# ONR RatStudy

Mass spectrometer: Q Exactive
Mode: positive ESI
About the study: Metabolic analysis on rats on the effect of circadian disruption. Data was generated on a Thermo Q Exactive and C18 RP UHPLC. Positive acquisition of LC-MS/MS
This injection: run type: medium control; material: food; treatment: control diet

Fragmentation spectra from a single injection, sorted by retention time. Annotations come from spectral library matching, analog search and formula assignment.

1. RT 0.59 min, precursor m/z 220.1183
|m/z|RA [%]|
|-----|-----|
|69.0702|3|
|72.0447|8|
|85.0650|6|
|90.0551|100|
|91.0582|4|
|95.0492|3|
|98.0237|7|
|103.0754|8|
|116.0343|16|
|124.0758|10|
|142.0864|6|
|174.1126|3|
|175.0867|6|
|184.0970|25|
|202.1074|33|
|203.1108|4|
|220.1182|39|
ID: C9H17NO5, seen as [M+H]+. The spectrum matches pantothenic acid, OC(C(=O)NCCC(=O)O)C(C)(C)CO (MSI level 2).
Annotated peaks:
- 220.1182: C9H18NO5+ (precursor)
- 202.1074: C9H16NO4+ (loss of H2O)
- 184.0970: C9H14NO3+ (loss of 2 H2O)
- 174.1126: C8H16NO3+ (loss of CH2O2)
- 142.0864: C7H12NO2+ (loss of C2H6O3)
- 124.0758: C7H10NO+ (loss of C2H8O4)
- 116.0343: C4H6NO3+ (*C(=O)NCCC(=O)O)
- 103.0754: C5H11O2+ (*C(O)C(C)(C)CO)
- 98.0237: C4H4NO2+
- 95.0492: C6H7O+
- 90.0551: C3H8NO2+
- 85.0650: C5H9O+
- 72.0447: C3H6NO+
- 69.0702: C5H9+

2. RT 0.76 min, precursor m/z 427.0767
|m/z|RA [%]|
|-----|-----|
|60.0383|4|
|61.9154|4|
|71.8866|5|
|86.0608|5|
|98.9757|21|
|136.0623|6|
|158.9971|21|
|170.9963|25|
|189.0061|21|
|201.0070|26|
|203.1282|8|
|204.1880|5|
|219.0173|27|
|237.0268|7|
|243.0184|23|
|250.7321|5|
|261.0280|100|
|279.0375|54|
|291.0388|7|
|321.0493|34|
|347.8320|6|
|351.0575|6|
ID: No annotation.

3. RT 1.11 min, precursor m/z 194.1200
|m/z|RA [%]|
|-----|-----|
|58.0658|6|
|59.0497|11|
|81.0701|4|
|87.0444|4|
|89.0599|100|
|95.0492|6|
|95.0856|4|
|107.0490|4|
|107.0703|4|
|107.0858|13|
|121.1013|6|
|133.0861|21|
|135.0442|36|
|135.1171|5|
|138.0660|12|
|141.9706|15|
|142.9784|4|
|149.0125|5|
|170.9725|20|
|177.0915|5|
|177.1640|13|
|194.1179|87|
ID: Composition C11H16NO2+; not identified further. (p = 0.92).
Annotated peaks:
- 194.1179: C11H16NO2+ (precursor)
- 177.0915: C11H13O2+ (loss of NH3)
- 135.1171: C10H15+ (loss of CHNO2)
- 135.0442: C8H7O2+ (loss of C3H9N)
- 121.1013: C9H13+ (loss of C2H3NO2)
- 107.0858: C8H11+ (loss of C3H5NO2)
- 107.0490: C7H7O+ (loss of C4H9NO)
- 95.0856: C7H11+ (loss of C4H5NO2)
- 95.0492: C6H7O+ (loss of C5H9NO)
- 87.0444: C4H7O2+
- 81.0701: C6H9+
- 59.0497: C3H7O+
- 58.0658: C3H8N+

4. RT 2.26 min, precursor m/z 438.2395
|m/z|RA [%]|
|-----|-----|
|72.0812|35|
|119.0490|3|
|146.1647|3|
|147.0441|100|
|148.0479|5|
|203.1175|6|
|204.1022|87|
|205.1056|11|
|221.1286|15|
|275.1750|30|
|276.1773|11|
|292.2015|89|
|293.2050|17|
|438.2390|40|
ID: Putatively Dicoumaroyl Spermidine (C25H31N3O4, [M+H]+): O=C(C=Cc1ccc(O)cc1)NCCCCNCCCNC(=O)C=Cc1ccc(O)cc1.
Annotated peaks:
- 438.2390: C25H32N3O4+ (precursor)
- 292.2015: C16H26N3O2+
- 275.1750: C16H23N2O2+
- 221.1286: C12H17N2O2+ (*NCCCNC(=O)C=Cc1ccc(O)cc1)
- 204.1022: C12H14NO2+ (*CCCNC(=O)C=Cc1ccc(O)cc1)
- 203.1175: C12H15N2O+
- 147.0441: C9H7O2+ coumaroyl acylium
- 146.1647: C7H20N3+
- 119.0490: C8H7O+ (*C=Cc1ccc(O)cc1)
- 72.0812: C4H10N+

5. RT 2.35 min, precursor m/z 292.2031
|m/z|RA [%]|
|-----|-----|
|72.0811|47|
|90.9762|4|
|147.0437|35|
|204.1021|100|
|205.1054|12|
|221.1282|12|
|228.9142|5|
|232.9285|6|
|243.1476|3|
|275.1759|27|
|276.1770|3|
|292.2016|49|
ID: Ion C16H26N3O2+, likely [M+H]+ of C16H25N3O2; structure open. (p = 0.95).
Ranked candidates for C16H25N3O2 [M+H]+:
- NCCCCNCCCNC(=O)C=Cc1ccc(O)cc1 (in silico): 19%
- p-Coumaroyl spermidine, NCCCNCCCCNC(=O)C=Cc1ccc(O)cc1: 13%
- none of these: 68%
Annotated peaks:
- 292.2016: C16H26N3O2+ (precursor)
- 275.1759: C16H23N2O2+ (loss of NH3)
- 221.1282: C12H17N2O2+ (loss of C4H9N)
- 204.1021: C12H14NO2+ (loss of C4H12N2)
- 147.0437: C9H7O2+
- 72.0811: C4H10N+

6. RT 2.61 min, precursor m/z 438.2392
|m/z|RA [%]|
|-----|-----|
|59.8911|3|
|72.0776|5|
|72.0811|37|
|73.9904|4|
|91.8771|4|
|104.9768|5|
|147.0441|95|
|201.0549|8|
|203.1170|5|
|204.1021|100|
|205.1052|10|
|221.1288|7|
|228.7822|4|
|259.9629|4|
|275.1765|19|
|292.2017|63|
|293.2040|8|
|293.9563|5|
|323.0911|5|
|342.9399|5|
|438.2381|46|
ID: [M+H]+ of C25H31N3O4. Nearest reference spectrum Dicoumaroyl Spermidine, O=C(C=Cc1ccc(O)cc1)NCCCCNCCCNC(=O)C=Cc1ccc(O)cc1; the fit is partial, so an isomer is as likely.
Annotated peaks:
- 438.2381: C25H32N3O4+ (precursor)
- 292.2017: C16H26N3O2+
- 275.1765: C16H23N2O2+
- 221.1288: C12H17N2O2+
- 204.1021: C12H14NO2+
- 203.1170: C12H15N2O+
- 147.0441: C9H7O2+
- 72.0811: C4H10N+

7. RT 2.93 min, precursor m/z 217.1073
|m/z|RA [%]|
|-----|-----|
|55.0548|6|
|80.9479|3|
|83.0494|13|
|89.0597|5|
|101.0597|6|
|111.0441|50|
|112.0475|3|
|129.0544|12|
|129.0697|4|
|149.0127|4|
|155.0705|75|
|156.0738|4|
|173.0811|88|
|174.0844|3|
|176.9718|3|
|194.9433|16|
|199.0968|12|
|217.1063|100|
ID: Composition C10H17O5+; not identified further. (p = 0.99).
Annotated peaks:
- 217.1063: C10H17O5+ (precursor)
- 199.0968: C10H15O4+ (loss of H2O)
- 173.0811: C8H13O4+ (loss of C2H4O)
- 155.0705: C8H11O3+ (loss of C2H6O2)
- 129.0544: C6H9O3+ (loss of C4H8O2)
- 111.0441: C6H7O2+
- 101.0597: C5H9O2+
- 89.0597: C4H9O2+
- 83.0494: C5H7O+
- 55.0548: C4H7+

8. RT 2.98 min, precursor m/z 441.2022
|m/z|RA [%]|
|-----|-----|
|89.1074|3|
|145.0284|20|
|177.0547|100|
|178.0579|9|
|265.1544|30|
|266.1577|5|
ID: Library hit: Diferuloyl putrescine; C24H28N2O6; [M+H]+; COc1cc(C=CC(=O)NCCCCNC(=O)C=Cc2ccc(O)c(OC)c2)ccc1O.
Annotated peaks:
- 265.1544: C14H21N2O3+ (*NCCCCNC(=O)C=Cc1ccc(O)c(OC)c1)
- 177.0547: C10H9O3+ feruloyl acylium
- 145.0284: C9H5O2+

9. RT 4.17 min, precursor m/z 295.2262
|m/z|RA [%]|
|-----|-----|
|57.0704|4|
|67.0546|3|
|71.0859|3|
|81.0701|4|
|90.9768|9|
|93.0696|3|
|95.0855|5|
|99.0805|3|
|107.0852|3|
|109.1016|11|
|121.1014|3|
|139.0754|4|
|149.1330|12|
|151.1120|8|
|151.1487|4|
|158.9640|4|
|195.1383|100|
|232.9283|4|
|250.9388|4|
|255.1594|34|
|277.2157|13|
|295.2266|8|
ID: Composition C18H31O3+; not identified further. (p = 0.99).
Annotated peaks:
- 295.2266: C18H31O3+ (precursor)
- 277.2157: C18H29O2+ (loss of H2O)
- 195.1383: C12H19O2+
- 151.1120: C10H15O+
- 149.1330: C11H17+
- 139.0754: C8H11O2+
- 109.1016: C8H13+
- 95.0855: C7H11+
- 81.0701: C6H9+

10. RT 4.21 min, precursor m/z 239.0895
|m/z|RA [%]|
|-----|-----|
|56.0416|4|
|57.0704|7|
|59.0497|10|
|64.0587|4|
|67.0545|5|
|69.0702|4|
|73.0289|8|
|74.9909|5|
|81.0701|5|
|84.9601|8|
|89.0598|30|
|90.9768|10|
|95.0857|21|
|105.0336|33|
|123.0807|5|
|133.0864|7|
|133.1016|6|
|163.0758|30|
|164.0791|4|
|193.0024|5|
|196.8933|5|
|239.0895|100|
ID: Composition C10H16NaO5+; not identified further. Another ion of the same compound would help confirm this. (p = 0.93).
Annotated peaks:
- 239.0895: C10H16NaO5+ (precursor)
- 163.0758: C10H11O2+ (loss of H5NaO3)
- 133.0864: C6H13O3+
- 123.0807: C8H11O+
- 105.0336: C7H5O+
- 95.0857: C7H11+
- 89.0598: C4H9O2+
- 81.0701: C6H9+
- 73.0289: C3H5O2+
- 69.0702: C5H9+
- 67.0545: C5H7+
- 59.0497: C3H7O+
- 57.0704: C4H9+

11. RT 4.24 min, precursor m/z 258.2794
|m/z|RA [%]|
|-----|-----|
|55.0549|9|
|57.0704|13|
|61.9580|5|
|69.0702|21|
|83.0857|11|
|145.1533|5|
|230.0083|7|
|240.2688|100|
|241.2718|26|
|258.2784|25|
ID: Ion C16H36NO+, likely [M+H]+ of C16H35NO; structure open. (p = 0.97).
Ranked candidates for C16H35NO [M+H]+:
- 1-aminohexadecan-2-ol, CCCCCCCCCCCCCCC(O)CN: 22%
- CCCCCCCCCCCCC(O)CCCN (in silico): 3%
- none of these: 75%
Annotated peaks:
- 258.2784: C16H36NO+ (precursor)
- 240.2688: C16H34N+ (loss of H2O)
- 83.0857: C6H11+
- 69.0702: C5H9+
- 57.0704: C4H9+
- 55.0549: C4H7+

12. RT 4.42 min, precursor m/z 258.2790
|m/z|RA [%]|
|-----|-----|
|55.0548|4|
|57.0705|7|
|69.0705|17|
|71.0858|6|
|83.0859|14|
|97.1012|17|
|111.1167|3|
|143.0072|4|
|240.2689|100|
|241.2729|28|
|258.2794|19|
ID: Ion C16H36NO+, likely [M+H]+ of C16H35NO; structure open. (p = 0.99).
Ranked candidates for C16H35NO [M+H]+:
- 1-aminohexadecan-2-ol, CCCCCCCCCCCCCCC(O)CN: 22%
- CCCCCCCCCCCCC(O)CCCN (in silico): 3%
- none of these: 75%
Annotated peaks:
- 258.2794: C16H36NO+ (precursor)
- 240.2689: C16H34N+ (loss of H2O)
- 97.1012: C7H13+
- 83.0859: C6H11+
- 71.0858: C5H11+
- 69.0705: C5H9+
- 57.0705: C4H9+

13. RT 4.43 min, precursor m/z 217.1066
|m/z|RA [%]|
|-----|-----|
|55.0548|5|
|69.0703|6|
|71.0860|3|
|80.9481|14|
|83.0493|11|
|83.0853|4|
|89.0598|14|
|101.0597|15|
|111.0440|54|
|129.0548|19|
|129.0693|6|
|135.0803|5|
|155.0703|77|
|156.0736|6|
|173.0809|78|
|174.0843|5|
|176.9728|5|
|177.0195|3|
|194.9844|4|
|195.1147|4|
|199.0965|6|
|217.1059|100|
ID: Composition C10H17O5+; not identified further. (p = 0.99).
Annotated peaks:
- 217.1059: C10H17O5+ (precursor)
- 199.0965: C10H15O4+ (loss of H2O)
- 173.0809: C8H13O4+ (loss of C2H4O)
- 155.0703: C8H11O3+ (loss of C2H6O2)
- 135.0803: C9H11O+ (loss of CH6O4)
- 129.0548: C6H9O3+ (loss of C4H8O2)
- 111.0440: C6H7O2+
- 101.0597: C5H9O2+
- 89.0598: C4H9O2+
- 83.0853: C6H11+
- 83.0493: C5H7O+
- 71.0860: C5H11+
- 69.0703: C5H9+
- 55.0548: C4H7+

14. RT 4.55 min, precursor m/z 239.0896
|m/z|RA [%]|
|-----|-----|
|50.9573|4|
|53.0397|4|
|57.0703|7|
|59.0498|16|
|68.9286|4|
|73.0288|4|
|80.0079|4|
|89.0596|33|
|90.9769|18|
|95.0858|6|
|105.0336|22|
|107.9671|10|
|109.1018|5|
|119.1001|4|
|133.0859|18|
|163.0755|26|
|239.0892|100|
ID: Composition C10H16NaO5+; not identified further. Another ion of the same compound would help confirm this. (p = 0.94).
Annotated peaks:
- 239.0892: C10H16NaO5+ (precursor)
- 163.0755: C10H11O2+ (loss of H5NaO3)
- 133.0859: C6H13O3+
- 109.1018: C8H13+
- 105.0336: C7H5O+
- 95.0858: C7H11+
- 89.0596: C4H9O2+
- 73.0288: C3H5O2+
- 59.0498: C3H7O+
- 57.0703: C4H9+

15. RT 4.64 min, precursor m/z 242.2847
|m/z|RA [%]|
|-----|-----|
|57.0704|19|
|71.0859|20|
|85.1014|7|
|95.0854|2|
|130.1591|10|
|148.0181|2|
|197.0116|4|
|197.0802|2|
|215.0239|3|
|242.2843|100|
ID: Composition C16H36N+; not identified further. Likely class: Organonitrogen compounds. (p = 1.00).
Annotated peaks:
- 242.2843: C16H36N+ (precursor)
- 130.1591: C8H20N+
- 85.1014: C6H13+
- 71.0859: C5H11+
- 57.0704: C4H9+

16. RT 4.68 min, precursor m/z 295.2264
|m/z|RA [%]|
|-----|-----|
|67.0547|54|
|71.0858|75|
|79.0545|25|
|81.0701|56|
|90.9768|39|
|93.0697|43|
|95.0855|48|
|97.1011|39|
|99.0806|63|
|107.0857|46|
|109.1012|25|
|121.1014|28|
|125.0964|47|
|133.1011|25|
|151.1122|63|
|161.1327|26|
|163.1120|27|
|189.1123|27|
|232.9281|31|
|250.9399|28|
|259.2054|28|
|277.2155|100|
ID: Composition C18H31O3+; not identified further. (p = 1.00).
Annotated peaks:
- 277.2155: C18H29O2+ (loss of H2O)
- 259.2054: C18H27O+ (loss of 2 H2O)
- 163.1120: C11H15O+
- 161.1327: C12H17+
- 151.1122: C10H15O+
- 133.1011: C10H13+
- 125.0964: C8H13O+
- 121.1014: C9H13+
- 109.1012: C8H13+
- 107.0857: C8H11+
- 99.0806: C6H11O+
- 97.1011: C7H13+
- 95.0855: C7H11+
- 93.0697: C7H9+
- 81.0701: C6H9+
- 79.0545: C6H7+
- 71.0858: C5H11+
- 67.0547: C5H7+

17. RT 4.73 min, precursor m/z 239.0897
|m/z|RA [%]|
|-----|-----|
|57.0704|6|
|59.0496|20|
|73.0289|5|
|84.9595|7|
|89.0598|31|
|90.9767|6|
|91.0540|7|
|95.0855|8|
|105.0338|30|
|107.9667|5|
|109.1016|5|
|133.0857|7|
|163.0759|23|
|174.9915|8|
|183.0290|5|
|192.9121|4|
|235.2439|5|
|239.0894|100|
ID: Composition C10H16NaO5+; not identified further. Another ion of the same compound would help confirm this. (p = 0.92).
Annotated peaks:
- 239.0894: C10H16NaO5+ (precursor)
- 163.0759: C10H11O2+ (loss of H5NaO3)
- 133.0857: C6H13O3+
- 109.1016: C8H13+
- 105.0338: C7H5O+
- 95.0855: C7H11+
- 91.0540: C7H7+
- 89.0598: C4H9O2+
- 73.0289: C3H5O2+
- 59.0496: C3H7O+
- 57.0704: C4H9+

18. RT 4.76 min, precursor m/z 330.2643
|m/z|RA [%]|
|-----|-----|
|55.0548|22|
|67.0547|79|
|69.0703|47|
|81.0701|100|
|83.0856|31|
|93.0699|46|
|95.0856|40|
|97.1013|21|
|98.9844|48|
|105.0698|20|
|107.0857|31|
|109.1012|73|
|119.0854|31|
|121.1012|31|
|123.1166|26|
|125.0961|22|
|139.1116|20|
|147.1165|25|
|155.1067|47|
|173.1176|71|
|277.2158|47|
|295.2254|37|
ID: Ion C18H36NO4+, likely [M+NH4]+ of C18H32O4; structure open. (p = 0.97).
Annotated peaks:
- 295.2254: C18H31O3+ (loss of H2O + NH3)
- 277.2158: C18H29O2+ (loss of 2 H2O + NH3)
- 173.1176: C9H17O3+
- 155.1067: C9H15O2+
- 147.1165: C11H15+
- 139.1116: C9H15O+
- 125.0961: C8H13O+
- 123.1166: C9H15+
- 121.1012: C9H13+
- 119.0854: C9H11+
- 109.1012: C8H13+
- 107.0857: C8H11+
- 105.0698: C8H9+
- 97.1013: C7H13+
- 95.0856: C7H11+
- 93.0699: C7H9+
- 83.0856: C6H11+
- 81.0701: C6H9+
- 69.0703: C5H9+
- 67.0547: C5H7+
- 55.0548: C4H7+

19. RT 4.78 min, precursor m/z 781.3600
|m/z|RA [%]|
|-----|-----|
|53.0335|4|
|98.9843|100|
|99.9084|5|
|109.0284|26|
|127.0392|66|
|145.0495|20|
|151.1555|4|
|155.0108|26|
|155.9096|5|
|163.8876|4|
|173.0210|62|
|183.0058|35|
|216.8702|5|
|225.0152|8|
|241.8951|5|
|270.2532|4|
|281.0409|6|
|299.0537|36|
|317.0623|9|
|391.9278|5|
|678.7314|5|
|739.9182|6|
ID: Not annotated.

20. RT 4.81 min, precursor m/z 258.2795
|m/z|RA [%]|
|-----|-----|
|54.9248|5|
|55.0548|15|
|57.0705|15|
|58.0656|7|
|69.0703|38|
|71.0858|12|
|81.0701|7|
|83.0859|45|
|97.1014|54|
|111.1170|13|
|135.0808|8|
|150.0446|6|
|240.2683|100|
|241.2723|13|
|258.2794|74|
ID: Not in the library, but it fragments like 1-desoxymethylsphinganine (m17:0) (CCCCCCCCCCCCCCCC(O)CN) offset by -14.0157 = -CH2. Ion C16H36NO+, neutral C16H35NO. Suggests one CH2 fewer (demethylated form or lower homolog). Treat the relationship as a lead only.
Annotated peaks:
- 258.2794: C16H36NO+ (precursor)
- 240.2683: C16H34N+ (loss of H2O)
- 111.1170: C8H15+
- 97.1014: C7H13+
- 83.0859: C6H11+
- 71.0858: C5H11+
- 69.0703: C5H9+
- 57.0705: C4H9+
- 55.0548: C4H7+

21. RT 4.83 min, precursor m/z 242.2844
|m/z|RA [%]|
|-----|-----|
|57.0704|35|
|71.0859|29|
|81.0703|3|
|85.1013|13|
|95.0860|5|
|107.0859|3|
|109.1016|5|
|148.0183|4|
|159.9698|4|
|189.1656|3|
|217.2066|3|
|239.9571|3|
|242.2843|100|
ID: Composition C16H36N+; not identified further. Likely class: Organonitrogen compounds. (p = 1.00).
Annotated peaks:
- 242.2843: C16H36N+ (precursor)
- 85.1013: C6H13+
- 71.0859: C5H11+
- 57.0704: C4H9+

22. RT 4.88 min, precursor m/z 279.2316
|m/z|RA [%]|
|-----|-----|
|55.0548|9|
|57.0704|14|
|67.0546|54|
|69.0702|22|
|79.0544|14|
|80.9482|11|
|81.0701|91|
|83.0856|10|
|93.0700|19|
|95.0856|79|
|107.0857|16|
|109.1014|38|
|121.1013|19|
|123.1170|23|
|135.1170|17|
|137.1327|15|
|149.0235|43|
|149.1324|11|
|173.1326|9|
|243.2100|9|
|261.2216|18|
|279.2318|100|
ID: Composition C18H31O2+; not identified further. (p = 1.00).
Annotated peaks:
- 279.2318: C18H31O2+ (precursor)
- 261.2216: C18H29O+ (loss of H2O)
- 243.2100: C18H27+ (loss of 2 H2O)
- 149.1324: C11H17+
- 137.1327: C10H17+
- 135.1170: C10H15+
- 123.1170: C9H15+
- 121.1013: C9H13+
- 109.1014: C8H13+
- 107.0857: C8H11+
- 95.0856: C7H11+
- 93.0700: C7H9+
- 83.0856: C6H11+
- 81.0701: C6H9+
- 79.0544: C6H7+
- 69.0702: C5H9+
- 67.0546: C5H7+
- 57.0704: C4H9+
- 55.0548: C4H7+

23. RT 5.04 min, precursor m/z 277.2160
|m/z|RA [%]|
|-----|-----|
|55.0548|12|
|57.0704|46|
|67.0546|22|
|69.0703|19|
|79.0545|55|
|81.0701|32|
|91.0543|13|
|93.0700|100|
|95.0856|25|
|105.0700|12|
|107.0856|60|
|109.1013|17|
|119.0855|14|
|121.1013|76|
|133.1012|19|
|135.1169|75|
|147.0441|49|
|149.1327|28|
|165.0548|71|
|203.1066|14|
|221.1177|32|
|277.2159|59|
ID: Composition C18H29O2+; not identified further. (p = 1.00).
Annotated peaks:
- 277.2159: C18H29O2+ (precursor)
- 149.1327: C11H17+
- 135.1169: C10H15+
- 133.1012: C10H13+
- 121.1013: C9H13+
- 119.0855: C9H11+
- 109.1013: C8H13+
- 107.0856: C8H11+
- 105.0700: C8H9+
- 95.0856: C7H11+
- 93.0700: C7H9+
- 91.0543: C7H7+
- 81.0701: C6H9+
- 79.0545: C6H7+
- 69.0703: C5H9+
- 67.0546: C5H7+
- 57.0704: C4H9+
- 55.0548: C4H7+

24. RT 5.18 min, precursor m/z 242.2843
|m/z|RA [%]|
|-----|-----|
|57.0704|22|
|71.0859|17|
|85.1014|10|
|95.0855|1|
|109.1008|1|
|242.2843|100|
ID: Composition C16H36N+; not identified further. Likely class: Organonitrogen compounds. (p = 1.00).
Annotated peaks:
- 242.2843: C16H36N+ (precursor)
- 85.1014: C6H13+
- 71.0859: C5H11+
- 57.0704: C4H9+

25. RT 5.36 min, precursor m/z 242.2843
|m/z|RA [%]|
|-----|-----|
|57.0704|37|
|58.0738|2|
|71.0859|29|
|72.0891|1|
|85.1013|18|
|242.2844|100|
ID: Composition C16H36N+; not identified further. Likely class: Organonitrogen compounds. (p = 1.00).
Annotated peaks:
- 242.2844: C16H36N+ (precursor)
- 85.1013: C6H13+
- 71.0859: C5H11+
- 57.0704: C4H9+
